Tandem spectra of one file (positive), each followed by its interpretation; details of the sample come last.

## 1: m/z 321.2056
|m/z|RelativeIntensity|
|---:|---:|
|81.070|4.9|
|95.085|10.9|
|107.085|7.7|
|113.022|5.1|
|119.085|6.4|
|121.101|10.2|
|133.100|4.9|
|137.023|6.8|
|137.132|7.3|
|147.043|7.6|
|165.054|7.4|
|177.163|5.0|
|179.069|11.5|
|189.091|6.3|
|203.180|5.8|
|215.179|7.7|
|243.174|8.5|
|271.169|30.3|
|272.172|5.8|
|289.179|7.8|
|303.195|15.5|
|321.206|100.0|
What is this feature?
Ion formula C19H29O4+; adduct and structure open. RT 10.0 min.
Peak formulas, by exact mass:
81.070 = C6H9+
95.085 = C7H11+
107.085 = C8H11+
113.022 = C5H5O3+
119.085 = C9H11+
121.101 = C9H13+
133.100 = C10H13+
137.023 = C7H5O3+
147.043 = C9H7O2+
165.054 = C9H9O3+
179.069 = C10H11O3+
189.091 = C12H13O2+
203.180 = C15H23+
215.179 = C16H23+
243.174 = C17H23O+ (loss of C2H6O3)
271.169 = C18H23O2+ (loss of CH6O2)
289.179 = C18H25O3+ (loss of CH4O)
303.195 = C19H27O3+ (loss of H2O)
321.206 = C19H29O4+ (precursor)

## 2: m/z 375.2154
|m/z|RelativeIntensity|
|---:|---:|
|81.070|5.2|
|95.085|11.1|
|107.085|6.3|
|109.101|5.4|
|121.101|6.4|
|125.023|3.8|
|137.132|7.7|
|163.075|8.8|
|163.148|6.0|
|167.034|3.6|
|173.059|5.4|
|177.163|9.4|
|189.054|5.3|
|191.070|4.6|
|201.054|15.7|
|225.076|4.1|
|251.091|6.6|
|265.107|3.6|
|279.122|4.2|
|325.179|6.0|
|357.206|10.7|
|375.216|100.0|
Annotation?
Best ion formula, uncertain: C22H31O5+. RT 10.1 min.
Peak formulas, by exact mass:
81.070 = C6H9+
95.085 = C7H11+
107.085 = C8H11+
109.101 = C8H13+
121.101 = C9H13+
125.023 = C6H5O3+
163.075 = C10H11O2+
163.148 = C12H19+
167.034 = C8H7O4+
173.059 = C11H9O2+
189.054 = C11H9O3+
191.070 = C11H11O3+
201.054 = C12H9O3+
225.076 = C11H13O5+
251.091 = C13H15O5+
265.107 = C14H17O5+
279.122 = C15H19O5+ (loss of C7H12)
325.179 = C21H25O3+ (loss of CH6O2)
357.206 = C22H29O4+ (loss of H2O)
375.216 = C22H31O5+ (precursor)

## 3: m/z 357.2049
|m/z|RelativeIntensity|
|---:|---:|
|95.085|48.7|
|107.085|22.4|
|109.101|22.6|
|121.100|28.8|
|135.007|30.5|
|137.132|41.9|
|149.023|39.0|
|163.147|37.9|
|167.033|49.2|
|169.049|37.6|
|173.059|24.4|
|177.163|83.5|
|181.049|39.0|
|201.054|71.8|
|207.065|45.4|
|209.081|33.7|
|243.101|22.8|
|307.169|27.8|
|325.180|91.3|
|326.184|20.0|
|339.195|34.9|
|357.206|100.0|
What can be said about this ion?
Ion formula C22H29O4+; adduct and structure open. RT 10.1 min.
Peak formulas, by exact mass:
95.085 = C7H11+
107.085 = C8H11+
109.101 = C8H13+
121.100 = C9H13+
149.023 = C8H5O3+
163.147 = C12H19+
167.033 = C8H7O4+
169.049 = C8H9O4+
173.059 = C11H9O2+
181.049 = C9H9O4+
201.054 = C12H9O3+
207.065 = C11H11O4+
209.081 = C11H13O4+
243.101 = C15H15O3+
307.169 = C21H23O2+ (loss of CH6O2)
325.180 = C21H25O3+ (loss of CH4O)
339.195 = C22H27O3+ (loss of H2O)
357.206 = C22H29O4+ (precursor)

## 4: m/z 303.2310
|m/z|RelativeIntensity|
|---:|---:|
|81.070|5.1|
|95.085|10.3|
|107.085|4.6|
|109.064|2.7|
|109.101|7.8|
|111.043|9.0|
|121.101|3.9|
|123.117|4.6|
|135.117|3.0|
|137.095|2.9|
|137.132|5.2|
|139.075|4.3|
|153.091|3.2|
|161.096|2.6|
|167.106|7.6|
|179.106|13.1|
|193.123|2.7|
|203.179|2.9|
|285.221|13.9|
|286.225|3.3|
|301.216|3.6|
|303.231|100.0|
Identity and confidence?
Ion C20H31O2+, likely [M+H]+ of C20H30O2; structure open. RT 10.3 min.
Peak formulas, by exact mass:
81.070 = C6H9+
95.085 = C7H11+
107.085 = C8H11+
109.064 = C7H9O+
109.101 = C8H13+
111.043 = C6H7O2+
121.101 = C9H13+
123.117 = C9H15+
135.117 = C10H15+
137.095 = C9H13O+
139.075 = C8H11O2+
153.091 = C9H13O2+
161.096 = C11H13O+
167.106 = C10H15O2+
179.106 = C11H15O2+
193.123 = C12H17O2+
203.179 = C15H23+
285.221 = C20H29O+ (loss of H2O)
303.231 = C20H31O2+ (precursor)

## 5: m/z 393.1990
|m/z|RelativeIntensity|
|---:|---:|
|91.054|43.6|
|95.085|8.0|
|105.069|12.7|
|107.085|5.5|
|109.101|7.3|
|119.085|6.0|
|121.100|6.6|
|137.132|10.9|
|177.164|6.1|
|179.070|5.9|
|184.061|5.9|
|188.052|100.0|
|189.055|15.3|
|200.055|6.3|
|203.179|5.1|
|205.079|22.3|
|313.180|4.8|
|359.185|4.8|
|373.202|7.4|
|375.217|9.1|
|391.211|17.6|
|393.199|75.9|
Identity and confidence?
Ion C24H29N2OS+, likely [M+H]+ of C24H28N2OS; structure open. RT 10.5 min.
Peak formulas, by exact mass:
91.054 = C7H7+
95.085 = C7H11+
105.069 = C8H9+
107.085 = C8H11+
109.101 = C8H13+
119.085 = C9H11+
121.100 = C9H13+
188.052 = C11H10NS+
203.179 = C15H23+
205.079 = C11H13N2S+
393.199 = C24H29N2OS+ (precursor)

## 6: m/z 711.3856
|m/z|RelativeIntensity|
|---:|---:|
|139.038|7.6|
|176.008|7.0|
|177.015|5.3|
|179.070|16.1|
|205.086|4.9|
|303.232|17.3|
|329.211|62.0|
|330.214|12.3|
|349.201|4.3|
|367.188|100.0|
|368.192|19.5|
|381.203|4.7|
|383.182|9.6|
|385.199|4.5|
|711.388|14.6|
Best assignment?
Ion formula C42H56NaO8+; adduct and structure open. Likely class: Prenol lipids. RT 10.6 min.
Peak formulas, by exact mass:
139.038 = C7H7O3+
177.015 = C7H6NaO4+
179.070 = C10H11O3+
205.086 = C12H13O3+
303.232 = C20H31O2+
329.211 = C21H29O3+
349.201 = C20H29O5+
711.388 = C42H56NaO8+ (precursor)

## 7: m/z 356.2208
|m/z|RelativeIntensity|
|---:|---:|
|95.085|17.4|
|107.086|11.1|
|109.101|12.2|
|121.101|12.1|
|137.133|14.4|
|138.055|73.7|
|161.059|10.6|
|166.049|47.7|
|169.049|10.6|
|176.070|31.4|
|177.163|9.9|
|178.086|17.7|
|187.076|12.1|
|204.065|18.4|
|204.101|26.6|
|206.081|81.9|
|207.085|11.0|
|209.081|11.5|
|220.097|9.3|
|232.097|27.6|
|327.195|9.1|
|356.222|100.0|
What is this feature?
Ion formula C22H30NO3+; adduct and structure open. RT 10.7 min.
Peak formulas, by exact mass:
95.085 = C7H11+
107.086 = C8H11+
109.101 = C8H13+
121.101 = C9H13+
138.055 = C7H8NO2+
161.059 = C10H9O2+
166.049 = C8H8NO3+
176.070 = C10H10NO2+
178.086 = C10H12NO2+
187.076 = C12H11O2+
204.065 = C11H10NO3+
204.101 = C12H14NO2+
206.081 = C11H12NO3+
220.097 = C12H14NO3+
232.097 = C13H14NO3+
327.195 = C21H27O3+ (loss of CH3N)
356.222 = C22H30NO3+ (precursor)

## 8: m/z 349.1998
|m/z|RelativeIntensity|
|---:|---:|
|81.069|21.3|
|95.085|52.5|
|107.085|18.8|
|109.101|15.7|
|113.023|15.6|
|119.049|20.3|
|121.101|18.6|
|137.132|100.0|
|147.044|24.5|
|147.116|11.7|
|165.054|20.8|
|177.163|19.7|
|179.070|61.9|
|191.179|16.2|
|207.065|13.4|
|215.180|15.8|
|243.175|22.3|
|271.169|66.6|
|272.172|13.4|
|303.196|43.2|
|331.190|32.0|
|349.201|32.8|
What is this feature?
Ion formula C20H29O5+; adduct and structure open. RT 10.7 min.
Peak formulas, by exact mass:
81.069 = C6H9+
95.085 = C7H11+
107.085 = C8H11+
109.101 = C8H13+
113.023 = C5H5O3+
119.049 = C8H7O+
121.101 = C9H13+
147.044 = C9H7O2+
147.116 = C11H15+
165.054 = C9H9O3+
179.070 = C10H11O3+
191.179 = C14H23+
207.065 = C11H11O4+
215.180 = C16H23+
243.175 = C17H23O+
271.169 = C18H23O2+ (loss of C2H6O3)
303.196 = C19H27O3+ (loss of CH2O2)
331.190 = C20H27O4+ (loss of H2O)
349.201 = C20H29O5+ (precursor)

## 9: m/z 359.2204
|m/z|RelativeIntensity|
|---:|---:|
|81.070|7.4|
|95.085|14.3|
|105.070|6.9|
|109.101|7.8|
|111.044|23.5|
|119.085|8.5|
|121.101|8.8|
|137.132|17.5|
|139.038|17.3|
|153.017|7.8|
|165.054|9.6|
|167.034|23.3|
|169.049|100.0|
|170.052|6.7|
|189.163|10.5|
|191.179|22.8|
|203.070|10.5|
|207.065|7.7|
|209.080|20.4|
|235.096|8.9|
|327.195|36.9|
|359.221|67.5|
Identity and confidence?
Ion C22H31O4+, likely [M+H]+ of C22H30O4; structure open. RT 10.9 min.
Peak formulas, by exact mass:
81.070 = C6H9+
95.085 = C7H11+
105.070 = C8H9+
109.101 = C8H13+
111.044 = C6H7O2+
119.085 = C9H11+
121.101 = C9H13+
139.038 = C7H7O3+
153.017 = C7H5O4+
165.054 = C9H9O3+
167.034 = C8H7O4+
169.049 = C8H9O4+
189.163 = C14H21+
191.179 = C14H23+
203.070 = C12H11O3+
207.065 = C11H11O4+
209.080 = C11H13O4+
235.096 = C13H15O4+
327.195 = C21H27O3+ (loss of CH4O)
359.221 = C22H31O4+ (precursor)

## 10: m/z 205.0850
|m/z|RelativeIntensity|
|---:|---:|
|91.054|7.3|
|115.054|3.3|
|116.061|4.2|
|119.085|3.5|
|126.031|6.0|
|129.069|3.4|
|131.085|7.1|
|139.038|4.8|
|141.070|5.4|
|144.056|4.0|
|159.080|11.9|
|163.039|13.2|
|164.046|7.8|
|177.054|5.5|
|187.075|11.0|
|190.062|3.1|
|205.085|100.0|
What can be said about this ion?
Ion formula C12H13O3+; adduct and structure open. RT 10.9 min.
Peak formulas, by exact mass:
91.054 = C7H7+
115.054 = C9H7+ (loss of C3H6O3)
119.085 = C9H11+ (loss of C3H2O3)
129.069 = C10H9+ (loss of C2H4O3)
131.085 = C10H11+ (loss of C2H2O3)
139.038 = C7H7O3+ (loss of C5H6)
141.070 = C11H9+ (loss of CH2O2 + H2O)
159.080 = C11H11O+ (loss of CH2O2)
163.039 = C9H7O3+ (loss of C3H6)
177.054 = C10H9O3+ (loss of C2H4)
187.075 = C12H11O2+ (loss of H2O)
205.085 = C12H13O3+ (precursor)

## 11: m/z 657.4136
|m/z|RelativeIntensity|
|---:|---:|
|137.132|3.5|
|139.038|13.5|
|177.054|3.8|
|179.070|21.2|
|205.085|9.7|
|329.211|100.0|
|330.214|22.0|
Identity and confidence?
Ion formula C42H57O6+; adduct and structure open. RT 11.0 min.
Peak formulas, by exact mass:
139.038 = C7H7O3+
179.070 = C10H11O3+
205.085 = C12H13O3+
329.211 = C21H29O3+

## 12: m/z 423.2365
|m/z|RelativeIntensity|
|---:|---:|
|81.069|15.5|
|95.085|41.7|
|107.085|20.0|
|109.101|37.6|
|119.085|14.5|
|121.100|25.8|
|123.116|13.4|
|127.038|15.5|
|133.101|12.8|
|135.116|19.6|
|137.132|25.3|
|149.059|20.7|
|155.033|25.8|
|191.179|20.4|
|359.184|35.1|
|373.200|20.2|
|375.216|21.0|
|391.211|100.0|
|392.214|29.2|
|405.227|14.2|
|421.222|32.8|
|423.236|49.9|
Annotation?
Ion C23H35O7+, likely [M+H]+ of C23H34O7; structure open. RT 11.0 min.
Peak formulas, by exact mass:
81.069 = C6H9+
95.085 = C7H11+
107.085 = C8H11+
109.101 = C8H13+
119.085 = C9H11+
121.100 = C9H13+
123.116 = C9H15+
127.038 = C6H7O3+
133.101 = C10H13+
135.116 = C10H15+
149.059 = C9H9O2+
155.033 = C7H7O4+
191.179 = C14H23+
359.184 = C21H27O5+ (loss of C2H8O2)
373.200 = C22H29O5+ (loss of CH6O2)
375.216 = C22H31O5+ (loss of CH4O2)
391.211 = C22H31O6+ (loss of CH4O)
405.227 = C23H33O6+ (loss of H2O)
423.236 = C23H35O7+ (precursor)

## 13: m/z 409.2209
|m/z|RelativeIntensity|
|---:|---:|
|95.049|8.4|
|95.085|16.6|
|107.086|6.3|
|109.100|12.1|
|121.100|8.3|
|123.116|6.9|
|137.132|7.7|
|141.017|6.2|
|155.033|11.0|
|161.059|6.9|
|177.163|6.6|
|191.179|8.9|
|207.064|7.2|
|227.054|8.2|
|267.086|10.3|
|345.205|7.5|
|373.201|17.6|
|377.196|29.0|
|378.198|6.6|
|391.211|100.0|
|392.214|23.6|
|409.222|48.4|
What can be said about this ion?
Ion C22H33O7+, likely [M+H]+ of C22H32O7; structure open. RT 11.0 min.
Peak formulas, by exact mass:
95.049 = C6H7O+
95.085 = C7H11+
107.086 = C8H11+
109.100 = C8H13+
121.100 = C9H13+
123.116 = C9H15+
141.017 = C6H5O4+
155.033 = C7H7O4+
161.059 = C10H9O2+
191.179 = C14H23+
207.064 = C11H11O4+
227.054 = C10H11O6+
267.086 = C13H15O6+
345.205 = C21H29O4+ (loss of CH2O2 + H2O)
373.201 = C22H29O5+ (loss of 2 H2O)
377.196 = C21H29O6+ (loss of CH4O)
391.211 = C22H31O6+ (loss of H2O)
409.222 = C22H33O7+ (precursor)

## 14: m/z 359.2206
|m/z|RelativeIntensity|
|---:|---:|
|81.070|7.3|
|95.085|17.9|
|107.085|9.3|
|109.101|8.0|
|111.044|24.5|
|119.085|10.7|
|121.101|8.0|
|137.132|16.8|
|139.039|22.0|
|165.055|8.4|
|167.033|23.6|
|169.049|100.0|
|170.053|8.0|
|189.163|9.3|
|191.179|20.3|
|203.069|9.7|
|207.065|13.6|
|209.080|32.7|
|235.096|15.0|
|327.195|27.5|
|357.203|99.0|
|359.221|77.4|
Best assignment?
Ion C22H31O4+, likely [M+H]+ of C22H30O4; structure open. RT 11.3 min.
Peak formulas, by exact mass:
81.070 = C6H9+
95.085 = C7H11+
107.085 = C8H11+
109.101 = C8H13+
111.044 = C6H7O2+
119.085 = C9H11+
121.101 = C9H13+
139.039 = C7H7O3+
165.055 = C9H9O3+
167.033 = C8H7O4+
169.049 = C8H9O4+
189.163 = C14H21+
191.179 = C14H23+
203.069 = C12H11O3+
207.065 = C11H11O4+
209.080 = C11H13O4+
235.096 = C13H15O4+
327.195 = C21H27O3+ (loss of CH4O)
359.221 = C22H31O4+ (precursor)

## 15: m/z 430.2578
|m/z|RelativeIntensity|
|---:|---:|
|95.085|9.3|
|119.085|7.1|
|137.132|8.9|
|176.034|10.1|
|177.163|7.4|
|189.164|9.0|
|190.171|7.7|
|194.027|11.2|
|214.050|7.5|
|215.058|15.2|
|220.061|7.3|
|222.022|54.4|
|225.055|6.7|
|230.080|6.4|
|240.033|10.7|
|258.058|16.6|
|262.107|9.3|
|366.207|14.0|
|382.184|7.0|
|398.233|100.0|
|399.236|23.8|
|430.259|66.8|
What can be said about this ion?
Ion C25H36NO5+, likely [M+H]+ of C25H35NO5; structure open. RT 11.3 min.
Peak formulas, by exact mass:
95.085 = C7H11+
119.085 = C9H11+
176.034 = C9H6NO3+
189.164 = C14H21+
214.050 = C12H8NO3+
220.061 = C11H10NO4+
225.055 = C14H9O3+
230.080 = C13H12NO3+
262.107 = C14H16NO4+
366.207 = C23H28NO3+ (loss of C2H8O2)
398.233 = C24H32NO4+ (loss of CH4O)
430.259 = C25H36NO5+ (precursor)

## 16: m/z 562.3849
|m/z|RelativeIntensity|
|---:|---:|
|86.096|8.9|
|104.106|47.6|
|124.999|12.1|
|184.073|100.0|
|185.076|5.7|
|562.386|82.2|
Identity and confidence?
Fragments are those of a lysophosphatidylcholine. Mass fits LPC 21:2, C29H56NO7P, as [M+H]+. The chain is known only by its carbons and double bonds. RT 12.2 min.
Peak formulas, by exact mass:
86.096 = C5H12N+
104.106 = C5H14NO+
124.999 = C2H6O4P+
184.073 = C5H15NO4P+
562.386 = C29H57NO7P+ (precursor)

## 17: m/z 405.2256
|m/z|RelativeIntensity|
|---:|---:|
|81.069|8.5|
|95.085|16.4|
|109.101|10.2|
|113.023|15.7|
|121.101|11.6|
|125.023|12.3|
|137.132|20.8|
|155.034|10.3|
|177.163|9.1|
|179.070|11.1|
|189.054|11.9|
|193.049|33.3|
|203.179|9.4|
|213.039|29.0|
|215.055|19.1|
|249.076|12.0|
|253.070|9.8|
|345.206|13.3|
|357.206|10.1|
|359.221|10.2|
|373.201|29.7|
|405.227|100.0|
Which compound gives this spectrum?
Ion C23H33O6+, likely [M+H]+ of C23H32O6; structure open. RT 12.3 min.
Peak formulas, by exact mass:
81.069 = C6H9+
95.085 = C7H11+
109.101 = C8H13+
113.023 = C5H5O3+
121.101 = C9H13+
125.023 = C6H5O3+
155.034 = C7H7O4+
179.070 = C10H11O3+
189.054 = C11H9O3+
193.049 = C10H9O4+
203.179 = C15H23+
213.039 = C9H9O6+
215.055 = C9H11O6+
249.076 = C13H13O5+
253.070 = C12H13O6+
345.206 = C21H29O4+ (loss of C2H4O2)
357.206 = C22H29O4+ (loss of CH4O2)
359.221 = C22H31O4+ (loss of CH2O2)
373.201 = C22H29O5+ (loss of CH4O)
405.227 = C23H33O6+ (precursor)

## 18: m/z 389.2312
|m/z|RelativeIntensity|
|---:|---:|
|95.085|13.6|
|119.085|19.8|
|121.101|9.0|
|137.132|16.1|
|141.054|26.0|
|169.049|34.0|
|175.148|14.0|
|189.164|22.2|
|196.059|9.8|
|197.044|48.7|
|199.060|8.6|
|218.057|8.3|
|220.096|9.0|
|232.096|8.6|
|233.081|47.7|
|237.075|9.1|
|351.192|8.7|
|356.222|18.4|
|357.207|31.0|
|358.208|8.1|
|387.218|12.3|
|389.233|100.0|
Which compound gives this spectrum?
Ion C23H33O5+, likely [M+H]+ of C23H32O5; structure open. RT 12.3 min.
Peak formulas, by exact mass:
95.085 = C7H11+
119.085 = C9H11+
121.101 = C9H13+
141.054 = C7H9O3+
169.049 = C8H9O4+
175.148 = C13H19+
189.164 = C14H21+
197.044 = C9H9O5+
199.060 = C9H11O5+
233.081 = C13H13O4+
237.075 = C12H13O5+
357.207 = C22H29O4+ (loss of CH4O)
389.233 = C23H33O5+ (precursor)

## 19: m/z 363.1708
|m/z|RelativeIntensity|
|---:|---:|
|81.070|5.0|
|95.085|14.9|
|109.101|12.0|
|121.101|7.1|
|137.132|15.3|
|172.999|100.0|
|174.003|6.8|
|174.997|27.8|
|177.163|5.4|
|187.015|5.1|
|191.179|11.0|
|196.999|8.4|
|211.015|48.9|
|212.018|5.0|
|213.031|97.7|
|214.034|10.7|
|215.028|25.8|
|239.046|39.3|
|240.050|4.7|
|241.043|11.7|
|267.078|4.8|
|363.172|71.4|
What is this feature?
Ion formula C21H28ClO3+; adduct and structure open. RT 12.4 min.
Peak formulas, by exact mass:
81.070 = C6H9+
95.085 = C7H11+
109.101 = C8H13+
121.101 = C9H13+
172.999 = C7H6ClO3+
187.015 = C8H8ClO3+
191.179 = C14H23+
196.999 = C9H6ClO3+
211.015 = C10H8ClO3+
213.031 = C10H10ClO3+
239.046 = C12H12ClO3+
267.078 = C14H16ClO3+ (loss of C7H12)
363.172 = C21H28ClO3+ (precursor)

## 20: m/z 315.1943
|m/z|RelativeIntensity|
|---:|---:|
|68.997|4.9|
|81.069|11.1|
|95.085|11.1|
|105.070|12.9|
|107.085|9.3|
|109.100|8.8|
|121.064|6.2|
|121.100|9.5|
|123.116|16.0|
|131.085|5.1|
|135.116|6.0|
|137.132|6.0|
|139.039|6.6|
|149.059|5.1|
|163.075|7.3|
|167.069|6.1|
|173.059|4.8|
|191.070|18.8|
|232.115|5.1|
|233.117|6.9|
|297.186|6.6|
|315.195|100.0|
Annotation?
Ion formula C20H27O3+; adduct and structure open. RT 12.4 min.
Peak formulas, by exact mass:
68.997 = C3HO2+
81.069 = C6H9+
95.085 = C7H11+
105.070 = C8H9+
107.085 = C8H11+
109.100 = C8H13+
121.064 = C8H9O+
121.100 = C9H13+
123.116 = C9H15+
131.085 = C10H11+
135.116 = C10H15+
139.039 = C7H7O3+
149.059 = C9H9O2+
163.075 = C10H11O2+
167.069 = C9H11O3+
173.059 = C11H9O2+
191.070 = C11H11O3+
233.117 = C14H17O3+ (loss of C6H10)
297.186 = C20H25O2+ (loss of H2O)
315.195 = C20H27O3+ (precursor)

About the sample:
Organism: Ircinia (sponge)
Sample: method: C18 reversed phase, positive ESI, Bruker ImpactII Qq-TOF; material: frozen sponge tissue; setting: Solomon Islands; extract: dichloromethane-methanol (1:1)
Study: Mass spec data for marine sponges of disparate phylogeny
Tags: Marine sponge, Natural products
Repository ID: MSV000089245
